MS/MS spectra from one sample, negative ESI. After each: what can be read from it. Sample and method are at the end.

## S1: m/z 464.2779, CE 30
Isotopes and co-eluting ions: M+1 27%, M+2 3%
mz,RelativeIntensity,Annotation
464.2785,19,C22H43NO7P- precursor
267.2329,100,C17H31O2- loss of C5H12NO5P
196.0380,11,C5H11NO5P-
Call: lysophosphatidylethanolamine; LPE 17:1; C22H44NO7P; [M-H]-. RT = 3.1 min

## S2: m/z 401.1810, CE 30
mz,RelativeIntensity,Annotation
130.8408,16,
113.0613,18,C6H9O2-
93.0044,17,
89.1248,14,
59.0138,100,C2H3O2-
Call: The ion is C19H29O9-. RT = 3.3 min

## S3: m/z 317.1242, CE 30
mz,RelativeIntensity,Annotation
257.1422,16,
235.9751,20,
135.8356,15,
125.8801,15,
113.0612,16,C6H9O2-
106.1160,14,
99.0452,63,C5H7O2-
93.9910,18,
87.0089,42,C3H3O3-
73.0298,16,C3H5O2-
59.0138,100,C2H3O2-
57.0346,14,C3H5O-
Call: The ion is C14H21O8-. RT = 3.3 min

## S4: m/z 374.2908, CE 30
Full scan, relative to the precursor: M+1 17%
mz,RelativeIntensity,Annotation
314.2700,100,C18H36NO3- loss of C2H4O2
286.2756,13,C17H36NO2- loss of C3H4O3
282.2449,5,
266.2492,7,C17H32NO- loss of C3H8O4
254.2490,4,C16H32NO- loss of C4H8O4
225.2234,7,
70.0296,19,C3H4NO-
59.0138,34,C2H3O2-
Call: The ion is C20H40NO5-. Class: Carboxylic acids and derivatives. RT = 3.2 min

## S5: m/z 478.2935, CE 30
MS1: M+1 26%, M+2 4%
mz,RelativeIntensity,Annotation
478.2942,4,C23H45NO7P- precursor
281.2486,100,C18H33O2- loss of C5H12NO5P
Call: The ion is C23H45NO7P-. Class: Glycerophospholipids. Possibly formed in the source. RT = 3.2 min

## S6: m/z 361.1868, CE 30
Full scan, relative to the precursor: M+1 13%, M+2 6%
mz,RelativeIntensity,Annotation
301.1660,100,C15H25O6- loss of C2H4O2
59.0138,50,C2H3O2-
Call: The ion is C17H29O8-. RT = 3.0 min

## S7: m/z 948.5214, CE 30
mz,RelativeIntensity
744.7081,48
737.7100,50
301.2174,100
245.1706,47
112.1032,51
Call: Unassigned. RT = 3.2 min

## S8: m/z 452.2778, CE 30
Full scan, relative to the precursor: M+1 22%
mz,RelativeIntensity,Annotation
452.2783,16,C21H43NO7P- precursor
255.2329,100,C16H31O2- loss of C5H12NO5P
196.0381,11,C5H11NO5P-
Call: LPE 16:0, C21H44NO7P, [M-H]-; lysophosphatidylethanolamine by its class-specific fragments. RT = 3.3 min

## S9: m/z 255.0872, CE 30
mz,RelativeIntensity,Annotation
169.0237,77,
167.0708,92,C9H11O3- loss of C3H4O3
87.0087,100,C3H3O3- loss of C9H12O3
Call: The ion is C12H15O6-. RT = 3.0 min

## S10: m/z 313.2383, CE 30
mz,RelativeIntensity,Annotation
313.2375,55,C18H33O4- precursor
295.2292,22,
227.1758,16,
153.1214,16,
91.0219,42,
59.0137,100,C2H3O2-
Call: The ion is C18H33O4-. RT = 3.3 min

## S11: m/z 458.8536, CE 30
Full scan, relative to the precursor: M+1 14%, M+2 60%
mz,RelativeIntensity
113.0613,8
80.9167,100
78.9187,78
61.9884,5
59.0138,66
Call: No annotation. RT = 3.0 min

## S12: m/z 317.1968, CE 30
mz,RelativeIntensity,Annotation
317.2004,26,C16H29O6- precursor
257.1360,15,
243.9595,12,
235.9726,20,
138.0095,13,
113.0611,21,C6H9O2-
99.0452,47,C5H7O2-
95.0502,12,C6H7O-
87.0087,28,C3H3O3-
73.0290,12,C3H5O2-
59.0138,100,C2H3O2-
57.0343,18,C3H5O-
Call: The ion is C16H29O6-. RT = 2.8 min

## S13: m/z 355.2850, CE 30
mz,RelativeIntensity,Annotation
355.2851,56,C21H39O4- precursor
326.9368,15,
175.9601,12,
163.9448,10,
87.0088,14,C3H3O3-
59.0138,100,C2H3O2-
Call: The ion is C21H39O4-. RT = 3.1 min

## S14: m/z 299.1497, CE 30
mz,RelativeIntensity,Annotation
299.1504,100,C15H23O6- precursor
237.1895,66,
217.0054,84,
173.8604,55,
143.0718,54,C7H11O3- loss of C8H12O3
87.0086,76,C3H3O3-
59.0138,96,C2H3O2-
Call: The ion is C15H23O6-. Another ion of the same compound would help confirm this. RT = 3.3 min

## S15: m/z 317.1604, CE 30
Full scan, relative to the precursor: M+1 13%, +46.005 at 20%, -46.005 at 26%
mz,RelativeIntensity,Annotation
317.1620,27,C15H25O7- precursor
235.9761,20,
187.9591,13,
143.0717,16,C7H11O3- loss of C8H14O4
113.0609,27,C6H9O2-
99.0452,50,C5H7O2-
87.0088,39,C3H3O3-
63.0526,15,
59.0138,100,C2H3O2-
57.0346,31,C3H5O-
Call: The ion is C15H25O7-. RT = 3.1 min

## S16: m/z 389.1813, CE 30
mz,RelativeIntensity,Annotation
243.1911,7,
190.1458,8,
87.0720,8,
87.0088,20,C3H3O3-
59.0138,100,C2H3O2-
Call: The ion is C18H29O9-. RT = 3.0 min

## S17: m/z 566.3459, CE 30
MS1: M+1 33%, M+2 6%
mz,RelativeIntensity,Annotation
493.3128,4,
492.3097,55,C24H47NO7P- loss of C3H6O2
268.2365,5,
267.2329,100,C17H31O2-
224.0692,10,C7H15NO5P-
Call: The ion is C27H53NO9P-. Class: Glycerophospholipids. RT = 2.8 min

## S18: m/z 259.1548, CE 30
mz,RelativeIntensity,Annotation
259.1558,47,C13H23O5- precursor
143.0713,20,C7H11O3- loss of C6H12O2
99.0451,18,C5H7O2- loss of C8H16O3
97.0654,19,C6H9O- loss of C7H14O4
87.0084,100,C3H3O3- loss of C10H20O2
73.0296,26,C3H5O2- loss of C10H18O3
59.0138,78,C2H3O2-
57.0346,19,C3H5O-
Call: The ion is C13H23O5-. RT = 2.8 min

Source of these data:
Sample origin: Caenorhabditis elegans
Acquired on: Thermo Orbitrap ID-X Tribrid
Material: whole worms (day 1 adults)
Method: negative mode lipidomics, C18
Medium: NGM plates with OP50, 51 mM NaCl
Genotype: wild type
Time: day 1 adult
Sample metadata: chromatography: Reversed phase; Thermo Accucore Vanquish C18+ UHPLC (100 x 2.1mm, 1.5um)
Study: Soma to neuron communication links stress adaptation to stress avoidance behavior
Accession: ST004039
